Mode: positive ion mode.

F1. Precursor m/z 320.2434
146.081;1.000 "C6H12NO3+ (loss of C10H22O2)"
320.243;0.558 "C16H34NO5+ precursor"
302.232;0.373 "C16H32NO4+ (loss of H2O)"
108.081;0.253 "C7H10N+"
150.092;0.205 "C9H12NO+ (loss of C7H22O4)"
168.102;0.192 "C9H14NO2+ (loss of C7H20O3)"
128.071;0.155 "C6H10NO2+ (loss of C10H24O3)"
136.076;0.129 "C8H10NO+ (loss of C8H24O4)"
178.086;0.114
148.076;0.106 "C9H10NO+ (loss of C7H24O4)"
Call: Likely formula C16H33NO5 ([M+H]+, ion C16H34NO5+). RT 3.8 min. Collision energy 40.
Candidates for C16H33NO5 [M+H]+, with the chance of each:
11% UV-4B, COCCCCCCCCCN1CC(O)C(O)C(O)C1CO
89% something else

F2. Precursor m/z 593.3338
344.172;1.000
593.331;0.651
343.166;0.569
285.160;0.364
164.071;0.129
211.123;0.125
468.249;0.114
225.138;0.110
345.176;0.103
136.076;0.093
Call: No annotation. RT 3.8 min. Collision energy 40.

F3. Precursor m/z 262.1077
216.102;1.000 "C13H14NO2+ (loss of CH2O2)"
91.055;0.356 "C7H7+ (loss of C7H9NO4)"
174.092;0.082 "C11H12NO+ (loss of C3H4O3)"
156.081;0.076 "C11H10N+ (loss of C3H6O4)"
262.106;0.067 "C14H16NO4+ precursor"
173.084;0.058
198.092;0.055 "C13H12NO+ (loss of CH2O2 + H2O)"
172.076;0.054 "C11H10NO+ (loss of C3H6O3)"
117.070;0.052 "C9H9+ (loss of C5H7NO4)"
170.097;0.040 "C12H12N+ (loss of C2H4O4)"
Call: Composition C14H16NO4+; not identified further. RT 3.8 min. Collision energy 40.

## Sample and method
Organism or sample type: Mus musculus
Acquired on: ABI Sciex 5600 TripleTOF
Preparation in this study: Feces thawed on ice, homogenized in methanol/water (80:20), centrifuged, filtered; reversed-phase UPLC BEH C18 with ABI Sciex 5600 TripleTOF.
Treatment: ovariectomy plus saline injection
Material: Feces
This injection: chromatography: Reversed phase; ACQUITY UPLC BEH C18 (100 x 2.1mm,1.7um); sample source: feces
Data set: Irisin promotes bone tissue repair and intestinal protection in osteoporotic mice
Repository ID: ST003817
